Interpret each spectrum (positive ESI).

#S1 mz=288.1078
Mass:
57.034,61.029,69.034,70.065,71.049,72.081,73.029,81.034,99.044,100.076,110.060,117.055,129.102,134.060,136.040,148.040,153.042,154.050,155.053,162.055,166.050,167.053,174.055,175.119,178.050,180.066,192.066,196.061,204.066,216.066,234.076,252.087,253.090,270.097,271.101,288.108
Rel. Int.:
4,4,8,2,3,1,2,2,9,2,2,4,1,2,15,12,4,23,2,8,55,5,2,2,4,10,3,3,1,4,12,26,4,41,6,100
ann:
C3H5O+,C2H5O2+,C4H5O+,C4H8N+,C4H7O+,-,-,-,C5H7O2+,-,C6H8NO+,C5H9O3+,-,-,C7H6NO2+,C8H6NO2+,-,C7H8NO3+,-,C9H8NO2+,C8H8NO3+,-,C10H8NO2+,-,C9H8NO3+,C9H10NO3+,C10H10NO3+ loss of C2H8O4,C9H10NO4+ loss of C3H8O3,-,C12H10NO3+ loss of H8O4,C12H12NO4+ loss of 3 H2O,C12H14NO5+ loss of 2 H2O,-,C12H16NO6+ loss of H2O,-,precursor
Call: C12H18NO7+; most likely C12H17NO7 as [M+H]+. No structure assigned. tR 18 s.
Chance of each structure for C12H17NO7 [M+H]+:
  O=C(O)c1ccc(O)c(NCC(O)C(O)C(O)CO)c1: 0.30
  something else: 0.70

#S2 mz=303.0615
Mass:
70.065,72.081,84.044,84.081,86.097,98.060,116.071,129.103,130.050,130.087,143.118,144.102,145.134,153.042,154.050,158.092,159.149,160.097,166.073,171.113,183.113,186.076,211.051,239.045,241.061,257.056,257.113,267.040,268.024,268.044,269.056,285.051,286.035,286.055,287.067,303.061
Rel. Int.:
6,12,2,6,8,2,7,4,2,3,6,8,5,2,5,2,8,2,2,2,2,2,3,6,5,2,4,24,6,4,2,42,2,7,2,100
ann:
-,-,C4H6NO+,-,-,-,-,-,-,-,-,-,-,-,-,-,-,-,-,-,-,-,C12H7N2O2+ loss of C2H4O4,C13H7N2O3+ loss of CH2O2 + H2O,C13H9N2O3+ loss of CH2O3,C13H9N2O4+ loss of CH2O2,-,-,-,-,-,C14H9N2O5+ loss of H2O,C14H8NO6+ loss of NH3,-,-,precursor
Call: C14H11N2O6+; most likely C14H10N2O6 as [M+H]+. No structure assigned. tR 18 s.
Chance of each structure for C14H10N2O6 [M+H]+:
  Olsalazine, O=C(O)c1cc(N=Nc2ccc(O)c(C(=O)O)c2)ccc1O: 0.18
  4-(hydroxyamino)-5-nitrosoanthracene-1,8,9,10-tetrol, O=Nc1ccc(O)c2c(O)c3c(O)ccc(NO)c3c(O)c12: 0.03
  Nc1c(C(=O)O)c2nc3c(C(O)O)cccc3oc-2cc1=O (in silico): 0.03
  something else: 0.76

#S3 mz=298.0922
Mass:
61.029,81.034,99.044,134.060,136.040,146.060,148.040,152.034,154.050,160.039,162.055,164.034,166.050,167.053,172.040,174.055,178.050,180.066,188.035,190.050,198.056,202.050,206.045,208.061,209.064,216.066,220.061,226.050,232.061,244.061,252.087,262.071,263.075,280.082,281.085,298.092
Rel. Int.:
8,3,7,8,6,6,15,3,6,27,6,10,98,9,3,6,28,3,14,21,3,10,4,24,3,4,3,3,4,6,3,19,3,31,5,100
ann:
-,C5H5O+,-,C8H8NO+,C7H6NO2+,C9H8NO+,C8H6NO2+,C7H6NO3+,C7H8NO3+,C9H6NO2+,C9H8NO2+,C8H6NO3+,C8H8NO3+,-,C10H6NO2+,C10H8NO2+,C9H8NO3+,C9H10NO3+,-,C10H8NO3+,C12H8NO2+,-,C10H8NO4+ loss of C3H8O3,C10H10NO4+ loss of C3H6O3,-,C12H10NO3+ loss of CH6O4,-,-,C12H10NO4+ loss of CH6O3,C13H10NO4+ loss of 3 H2O,C12H14NO5+ loss of CH2O2,C13H12NO5+ loss of 2 H2O,-,C13H14NO6+ loss of H2O,-,precursor
Call: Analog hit: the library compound | CC(O)(CC(Nc1cc(C(=O)O)ccc1O)C(=O)O)C(=O)O | [M+H]+ | delta -15.9949 | -O. 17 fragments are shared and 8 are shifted. Likely C13H15NO7, observed as [M+H]+. Treat the relationship as a lead only. tR 20 s.

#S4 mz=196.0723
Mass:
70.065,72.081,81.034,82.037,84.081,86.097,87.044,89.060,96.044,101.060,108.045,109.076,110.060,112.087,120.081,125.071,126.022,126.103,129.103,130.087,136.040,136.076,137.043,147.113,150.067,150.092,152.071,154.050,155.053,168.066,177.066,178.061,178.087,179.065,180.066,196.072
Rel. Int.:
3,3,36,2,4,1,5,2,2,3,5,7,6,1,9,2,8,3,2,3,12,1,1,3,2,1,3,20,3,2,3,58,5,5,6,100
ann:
C4H8N+,-,C5H5O+,-,C5H10N+,-,C4H7O2+,-,-,C5H9O2+ loss of C3HN3O,C6H6NO+ loss of C2H4N2O2,C6H9N2+ loss of C2HNO3,C6H8NO+ loss of C2H2N2O2,-,-,C6H9N2O+ loss of C2HNO2,-,-,-,-,C7H6NO2+ loss of CH4N2O,-,-,-,-,-,-,C7H8NO3+ loss of CH2N2,-,-,-,C8H8N3O2+ loss of H2O,-,-,-,precursor
Call: C8H10N3O3+; most likely C8H9N3O3 as [M+H]+. No structure assigned. tR 25 s.

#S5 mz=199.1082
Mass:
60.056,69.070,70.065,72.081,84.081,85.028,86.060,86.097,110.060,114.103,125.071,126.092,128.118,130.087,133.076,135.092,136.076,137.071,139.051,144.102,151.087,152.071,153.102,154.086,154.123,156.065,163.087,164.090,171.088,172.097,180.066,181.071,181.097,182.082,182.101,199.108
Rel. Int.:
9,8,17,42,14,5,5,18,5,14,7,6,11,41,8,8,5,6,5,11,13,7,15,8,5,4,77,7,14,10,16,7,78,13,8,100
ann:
-,C5H9+,C4H8N+,C4H10N+,C5H10N+,C4H5O2+,C4H8NO+,C5H12N+,C6H8NO+ loss of C3H7NO2,-,C6H9N2O+ loss of C3H6O2,C7H12NO+ loss of C2H3NO2,-,C6H12NO2+ loss of C3H3NO,C8H9N2+ loss of CH6O3,C8H11N2+ loss of CH2O2 + H2O,C8H10NO+ loss of CH5NO2,C7H9N2O+ loss of C2H6O2,C6H7N2O2+ loss of C3H8O,C7H14NO2+ loss of C2HNO,C8H11N2O+ loss of CH4O2,C8H10NO2+ loss of CH5NO,C8H13N2O+ loss of CH2O2,C8H12NO2+ loss of CH3NO,-,C7H10NO3+ loss of C2H5N,C9H11N2O+ loss of 2 H2O,-,-,C8H14NO3+ loss of HCN,-,-,C9H13N2O2+ loss of H2O,C9H12NO3+ loss of NH3,-,precursor
Call: C9H15N2O3+; most likely C9H14N2O3 as [M+H]+. No structure assigned. tR 26 s.
Chance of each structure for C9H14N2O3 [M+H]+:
  2-Methyl-3-(2',3',4'-trihydroxybutyl)pyrazine, Cc1nccnc1CC(O)C(O)CO: 0.08
  4-(6-methylpyrazin-2-yl)butane-1,2,3-triol, Cc1cncc(CC(O)C(O)CO)n1: 0.04
  something else: 0.88

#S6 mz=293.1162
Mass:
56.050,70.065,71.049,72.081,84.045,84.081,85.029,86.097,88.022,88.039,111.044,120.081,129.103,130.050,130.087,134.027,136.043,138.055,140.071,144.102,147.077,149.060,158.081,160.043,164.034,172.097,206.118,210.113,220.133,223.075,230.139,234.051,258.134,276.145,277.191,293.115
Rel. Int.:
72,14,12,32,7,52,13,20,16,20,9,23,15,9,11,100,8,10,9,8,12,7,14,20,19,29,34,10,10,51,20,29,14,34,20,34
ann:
C3H6N+,C4H8N+,C4H7O+,C4H10N+,C4H6NO+,C5H10N+,C4H5O2+,C5H12N+,C3H6NS+,C3H6NO2+,C6H7O2+,C8H10N+,C6H13N2O+,C5H8NO3+,C6H12NO2+,C4H8NO2S+,C4H10NO2S+,C7H8NO2+,C7H10NO2+,C7H14NO2+,C5H11N2O3+,C9H9O2+,C7H12NO3+,C6H10NO2S+,C8H6NO3+,C8H14NO3+,-,C11H16NO3+ loss of H5NO2S,-,C7H15N2O4S+ loss of C4H6O,C11H20NO4+ loss of HNOS,-,-,-,-,precursor
Call: C11H21N2O5S+; most likely C11H20N2O5S as [M+H]+. No structure assigned. tR 26 s.
Chance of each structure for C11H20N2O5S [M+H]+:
  CCCC(=O)NC(CCSCC(N)C(=O)O)C(=O)O (in silico): 0.22
  something else: 0.78

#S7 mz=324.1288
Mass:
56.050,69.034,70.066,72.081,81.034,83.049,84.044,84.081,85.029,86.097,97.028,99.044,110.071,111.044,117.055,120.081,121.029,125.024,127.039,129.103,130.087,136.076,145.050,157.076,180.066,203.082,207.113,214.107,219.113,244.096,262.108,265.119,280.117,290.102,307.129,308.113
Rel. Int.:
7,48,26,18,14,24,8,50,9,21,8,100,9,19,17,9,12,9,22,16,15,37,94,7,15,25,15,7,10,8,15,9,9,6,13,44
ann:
-,C4H5O+,-,-,C5H5O+,C5H7O+,-,-,C4H5O2+,-,C5H5O2+,C5H7O2+,-,C6H7O2+,C5H9O3+,-,C7H5O2+,C6H5O3+,C6H7O3+,-,-,-,C6H9O4+,-,C9H10NO3+,-,-,C10H16NO4+,-,-,-,-,-,-,-,-
Call: Composition C12H22NO9+; not identified further. tR 28 s.

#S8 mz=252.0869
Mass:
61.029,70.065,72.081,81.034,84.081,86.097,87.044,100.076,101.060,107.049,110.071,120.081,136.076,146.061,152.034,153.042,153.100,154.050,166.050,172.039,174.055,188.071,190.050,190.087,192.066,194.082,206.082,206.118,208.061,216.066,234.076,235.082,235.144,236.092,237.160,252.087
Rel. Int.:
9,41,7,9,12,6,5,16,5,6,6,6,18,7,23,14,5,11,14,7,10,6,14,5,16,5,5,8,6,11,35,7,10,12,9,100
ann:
C2H5O2+,C4H8N+,C4H10N+,C5H5O+,C5H10N+,-,C4H7O2+,C5H10NO+,C5H9O2+,C7H7O+,-,C8H10N+,C8H10NO+,C9H8NO+,C7H6NO3+,C7H7NO3+•,-,C7H8NO3+ loss of C5H6O2,C8H8NO3+ loss of C4H6O2,C10H6NO2+ loss of C2H8O3,C10H8NO2+ loss of C2H6O3,C11H10NO2+ loss of CH2O2 + H2O,C10H8NO3+ loss of C2H6O2,C11H12NO2+ loss of CH2O3,C10H10NO3+ loss of C2H4O2,C10H12NO3+ loss of C2H2O2,C11H12NO3+ loss of CH2O2,-,C10H10NO4+ loss of C2H4O,C12H10NO3+ loss of 2 H2O,C12H12NO4+ loss of H2O,-,-,-,-,precursor
Call: Composition C12H14NO5+; not identified further. tR 33 s.

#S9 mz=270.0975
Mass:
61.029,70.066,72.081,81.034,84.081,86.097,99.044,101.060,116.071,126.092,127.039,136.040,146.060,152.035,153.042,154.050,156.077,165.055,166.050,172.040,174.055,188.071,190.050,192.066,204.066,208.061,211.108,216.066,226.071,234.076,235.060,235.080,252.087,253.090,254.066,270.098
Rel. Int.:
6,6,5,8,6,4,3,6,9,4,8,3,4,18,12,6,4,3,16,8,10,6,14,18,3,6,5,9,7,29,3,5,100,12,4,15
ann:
C2H5O2+,C4H8N+,C4H10N+,C5H5O+,C5H10N+,-,-,C5H9O2+,C5H10NO2+,-,C6H7O3+,-,C9H8NO+,C7H6NO3+,C7H7NO3+•,C7H8NO3+,-,-,C8H8NO3+,C10H6NO2+ loss of C2H10O4,C10H8NO2+ loss of C2H8O4,C11H10NO2+ loss of CH6O4,C10H8NO3+ loss of C2H8O3,C10H10NO3+ loss of C2H6O3,-,C10H10NO4+ loss of C2H6O2,-,C12H10NO3+ loss of 3 H2O,C10H12NO5+ loss of C2H4O,C12H12NO4+ loss of 2 H2O,-,-,C12H14NO5+ loss of H2O,-,-,precursor
Call: C12H16NO6+; most likely C12H15NO6 as [M+H]+. No structure assigned. tR 35 s.

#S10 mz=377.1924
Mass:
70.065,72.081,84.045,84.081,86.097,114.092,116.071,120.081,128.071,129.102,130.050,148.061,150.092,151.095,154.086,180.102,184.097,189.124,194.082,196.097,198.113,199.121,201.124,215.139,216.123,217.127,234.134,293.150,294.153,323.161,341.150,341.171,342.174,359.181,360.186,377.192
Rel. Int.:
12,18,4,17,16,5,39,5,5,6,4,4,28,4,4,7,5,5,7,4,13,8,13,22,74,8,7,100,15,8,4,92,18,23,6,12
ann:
C4H8N+,C4H10N+,-,C5H10N+,C5H12N+,C6H12NO+,C5H10NO2+,C8H10N+,C6H10NO2+,C6H13N2O+,C5H8NO3+,-,C9H12NO+,-,C8H12NO2+,C10H14NO2+,C9H14NO3+,C8H17N2O3+,C10H12NO3+,-,C10H16NO3+,-,C9H17N2O3+,C10H19N2O3+,C10H18NO4+,-,C10H20NO5+,C15H21N2O4+ loss of CH8O4,-,C16H23N2O5+ loss of 3 H2O,-,C16H25N2O6+ loss of 2 H2O,-,C16H27N2O7+ loss of H2O,-,precursor
Call: C16H29N2O8+; most likely C16H28N2O8 as [M+H]+. No structure assigned. tR 36 s.
Chance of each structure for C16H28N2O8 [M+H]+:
  CC(C)C(NCC(=O)C(O)C(O)C(O)CO)C(=O)N1CCCC1C(=O)O (in silico): 0.09
  CC(C)C(NCC1(O)OC(CO)C(O)C1O)C(=O)N1CCCC1C(=O)O (in silico): 0.05
  something else: 0.86

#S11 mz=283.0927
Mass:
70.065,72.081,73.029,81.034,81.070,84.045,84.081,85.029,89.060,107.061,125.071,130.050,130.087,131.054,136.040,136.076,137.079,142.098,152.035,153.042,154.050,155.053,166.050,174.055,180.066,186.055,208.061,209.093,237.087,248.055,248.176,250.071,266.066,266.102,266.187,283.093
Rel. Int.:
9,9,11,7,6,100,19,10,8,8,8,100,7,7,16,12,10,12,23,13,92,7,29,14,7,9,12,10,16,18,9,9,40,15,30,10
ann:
C4H8N+,C4H10N+,C3H5O2+,C5H5O+,C6H9+,C4H6NO+,C5H10N+,C4H5O2+,C4H9O2+,C6H7N2+,C6H9N2O+,C5H8NO3+,C6H12NO2+,-,C7H6NO2+,C8H10NO+,-,-,C7H6NO3+,C7H7NO3+•,C7H8NO3+,-,C8H8NO3+,C10H8NO2+,C9H10NO3+,C11H8NO2+ loss of CH7NO4,C10H10NO4+ loss of C2H5NO2,C10H13N2O3+ loss of C2H2O3,C11H13N2O4+ loss of CH2O2,C12H10NO5+ loss of H2O + NH3,-,-,C12H12NO6+ loss of NH3,-,-,precursor
Call: C12H15N2O6+; most likely C12H14N2O6 as [M+H]+. No structure assigned. tR 40 s.
Chance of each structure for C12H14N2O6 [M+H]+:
  NC(CCC(=O)Nc1ccc(O)c(C(=O)O)c1)C(=O)O: 0.06
  NC(CCC(=O)Nc1cc(C(=O)O)ccc1O)C(=O)O (in silico): 0.04
  something else: 0.90

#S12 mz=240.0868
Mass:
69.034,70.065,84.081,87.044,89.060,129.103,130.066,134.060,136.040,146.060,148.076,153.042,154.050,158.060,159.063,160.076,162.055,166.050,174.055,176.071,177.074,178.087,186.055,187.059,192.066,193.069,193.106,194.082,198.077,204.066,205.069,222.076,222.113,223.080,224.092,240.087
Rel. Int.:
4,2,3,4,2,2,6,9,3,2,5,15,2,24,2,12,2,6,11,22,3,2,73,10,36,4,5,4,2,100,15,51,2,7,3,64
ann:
-,-,-,-,-,-,-,C8H8NO+,C7H6NO2+,C9H8NO+ loss of C2H6O4,C9H10NO+ loss of C2H4O4,-,C7H8NO3+ loss of C4H6O2,C10H8NO+ loss of CH6O4,-,C10H10NO+ loss of CH4O4,C9H8NO2+ loss of C2H6O3,C8H8NO3+ loss of C3H6O2,C10H8NO2+ loss of CH6O3,C10H10NO2+ loss of CH2O2 + H2O,-,-,C11H8NO2+ loss of 3 H2O,-,C10H10NO3+ loss of CH4O2,-,-,-,-,C11H10NO3+ loss of 2 H2O,-,C11H12NO4+ loss of H2O,-,-,-,precursor
Call: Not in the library, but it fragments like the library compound (O=C(O)c1cccc(O)c1NCC(O)CO) offset by +12.0000 = +C. 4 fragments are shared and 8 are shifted. Ion C11H14NO5+, neutral C11H13NO5. The link is tentative. tR 40 s.

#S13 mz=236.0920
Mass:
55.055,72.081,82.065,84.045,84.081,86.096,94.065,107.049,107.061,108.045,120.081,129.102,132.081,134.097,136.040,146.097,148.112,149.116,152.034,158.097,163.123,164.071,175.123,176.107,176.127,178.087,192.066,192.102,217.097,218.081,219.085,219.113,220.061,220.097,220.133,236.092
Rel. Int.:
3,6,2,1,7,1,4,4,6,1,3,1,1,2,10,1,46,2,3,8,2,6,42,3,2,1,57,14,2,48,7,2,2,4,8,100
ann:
C4H7+,C4H10N+,C5H8N+,-,C5H10N+,-,C6H8N+,C7H7O+,-,-,C8H10N+,-,-,-,C7H6NO2+,-,C10H14N+ loss of C2O4,-,C7H6NO3+ loss of C5H8O,C11H12N+ loss of CH2O4,-,C9H10NO2+ loss of C3H4O2,-,-,-,-,C10H10NO3+ loss of C2H4O,C11H14NO2+ loss of CO2,-,C12H12NO3+ loss of H2O,-,-,-,-,-,precursor
Call: Composition C12H14NO4+; not identified further. tR 44 s.

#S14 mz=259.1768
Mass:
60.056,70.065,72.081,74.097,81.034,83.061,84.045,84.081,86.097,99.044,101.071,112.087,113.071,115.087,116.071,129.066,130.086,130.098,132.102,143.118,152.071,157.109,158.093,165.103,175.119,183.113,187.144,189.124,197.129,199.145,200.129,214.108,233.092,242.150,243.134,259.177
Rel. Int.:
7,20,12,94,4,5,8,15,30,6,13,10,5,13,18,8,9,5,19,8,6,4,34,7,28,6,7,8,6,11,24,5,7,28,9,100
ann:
-,C4H8N+,C4H10N+,C4H12N+,C5H5O+,C4H7N2+,C4H6NO+,C5H10N+,C5H12N+,C5H7O2+,C4H9N2O+,C5H10N3+,C5H9N2O+,C5H11N2O+,C5H10NO2+,C5H9N2O2+,C6H12NO2+,C5H12N3O+,C6H14NO2+,C7H15N2O+,C8H10NO2+,C6H13N4O+,C6H12N3O2+,C9H13N2O+ loss of C2H10N2O2,C6H15N4O2+ loss of C5H8O,C9H15N2O2+ loss of C2H8N2O,C9H19N2O2+ loss of C2H4N2O,C8H17N2O3+ loss of C3H6N2,C10H17N2O2+ loss of CH6N2O,C10H19N2O2+ loss of CH4N2O,C10H18NO3+ loss of CH5N3,-,-,C11H20N3O3+ loss of NH3,-,precursor
Call: C11H23N4O3+; most likely C11H22N4O3 as [M+H]+. No structure assigned. tR 48 s.

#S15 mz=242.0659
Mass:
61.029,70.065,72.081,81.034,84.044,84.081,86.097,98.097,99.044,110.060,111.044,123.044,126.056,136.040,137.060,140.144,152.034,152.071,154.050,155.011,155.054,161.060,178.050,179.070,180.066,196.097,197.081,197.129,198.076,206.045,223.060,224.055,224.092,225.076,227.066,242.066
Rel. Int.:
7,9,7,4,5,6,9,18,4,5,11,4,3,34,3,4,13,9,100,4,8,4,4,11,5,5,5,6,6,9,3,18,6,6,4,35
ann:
C2H5O2+,C4H8N+,-,-,C4H6NO+,-,-,-,C5H7O2+,C6H8NO+,C6H7O2+,-,-,C7H6NO2+,-,-,C7H6NO3+ loss of C3H6O3,C8H10NO2+ loss of C2H2O4,C7H8NO3+ loss of C3H4O3,-,-,-,-,-,C9H10NO3+ loss of CH2O3,-,-,-,C9H12NO4+ loss of CO2,C10H8NO4+ loss of 2 H2O,-,C10H10NO5+ loss of H2O,-,-,-,precursor
Call: C10H12NO6+; most likely C10H11NO6 as [M+H]+. No structure assigned. tR 48 s.

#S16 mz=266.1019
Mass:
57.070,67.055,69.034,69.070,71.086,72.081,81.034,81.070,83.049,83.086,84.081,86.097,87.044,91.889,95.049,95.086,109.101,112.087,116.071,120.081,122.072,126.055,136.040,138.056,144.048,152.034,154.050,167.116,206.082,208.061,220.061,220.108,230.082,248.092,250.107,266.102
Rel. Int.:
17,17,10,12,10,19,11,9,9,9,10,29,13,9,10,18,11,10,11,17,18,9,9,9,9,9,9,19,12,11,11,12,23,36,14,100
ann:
C4H9+,C5H7+,C4H5O+,C5H9+,C5H11+,C4H10N+,C5H5O+,C6H9+,C5H7O+,C6H11+,C5H10N+,C5H12N+,C4H7O2+,-,C6H7O+,C7H11+,C8H13+,-,C5H10NO2+,C8H10N+,-,C6H8NO2+,C7H6NO2+,C7H8NO2+,-,C7H6NO3+,C7H8NO3+,-,C11H12NO3+ loss of C2H4O2,C10H10NO4+ loss of C3H6O,C11H10NO4+ loss of C2H6O,-,C13H12NO3+ loss of 2 H2O,C13H14NO4+ loss of H2O,-,precursor
Call: Tentative composition C13H16NO5+. tR 49 s.

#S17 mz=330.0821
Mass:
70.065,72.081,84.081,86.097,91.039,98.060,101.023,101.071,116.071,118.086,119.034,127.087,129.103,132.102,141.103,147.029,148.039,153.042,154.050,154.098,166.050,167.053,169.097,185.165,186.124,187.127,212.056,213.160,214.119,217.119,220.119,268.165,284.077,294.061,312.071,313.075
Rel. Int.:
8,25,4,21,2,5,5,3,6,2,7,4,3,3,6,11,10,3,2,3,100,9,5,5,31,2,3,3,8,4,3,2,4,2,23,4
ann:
C4H8N+,C4H10N+,-,C5H12N+,-,C5H8NO+,C4H5O3+,-,C5H10NO2+,-,C4H7O4+,-,-,-,-,C5H7O5+,C8H6NO2+,-,-,-,C8H8NO3+,-,-,-,-,-,-,-,-,-,-,-,C12H14NO7+ loss of CH2O2,-,C13H14NO8+ loss of H2O,-
Call: C13H16NO9+; most likely C13H15NO9 as [M+H]+. No structure assigned. Likely class: Carboxylic acids and derivatives. tR 50 s.

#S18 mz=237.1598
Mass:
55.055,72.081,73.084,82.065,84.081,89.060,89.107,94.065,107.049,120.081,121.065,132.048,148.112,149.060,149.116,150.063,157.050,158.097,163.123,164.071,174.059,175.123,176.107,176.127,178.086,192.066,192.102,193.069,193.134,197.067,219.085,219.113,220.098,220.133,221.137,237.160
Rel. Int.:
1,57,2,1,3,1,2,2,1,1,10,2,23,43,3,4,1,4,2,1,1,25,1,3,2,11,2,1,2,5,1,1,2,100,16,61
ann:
-,C4H10N+,-,-,-,-,-,-,-,-,C8H9O+,-,C10H14N+ loss of C3H7NO2,C9H9O2+ loss of C4H12N2,-,-,-,-,-,-,-,C11H15N2+ loss of C2H6O2,-,-,-,-,-,-,-,-,-,-,-,C13H18NO2+ loss of NH3,-,precursor
Call: C13H21N2O2+; most likely C13H20N2O2 as [M+H]+. No structure assigned. tR 51 s.
Chance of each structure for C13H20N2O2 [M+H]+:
  N-(4-aminobutyl)-3-(4-hydroxyphenyl)propanimidic acid, NCCCCNC(=O)CCc1ccc(O)cc1: 0.07
  N-(4-aminobutyl)-3-(2-hydroxyphenyl)propanamide, NCCCCNC(=O)CCc1ccccc1O: 0.06
  NCCCCNC(=O)CCc1cccc(O)c1 (in silico): 0.03
  something else: 0.84

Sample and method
Organism or sample type: Homo sapiens
Instrument: Q Exactive
Preparation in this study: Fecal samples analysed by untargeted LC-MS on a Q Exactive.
Material: feces
Clinical group: inflammatory bowel disease
Data set: IBD Stool Samples Metabolomics
Tags: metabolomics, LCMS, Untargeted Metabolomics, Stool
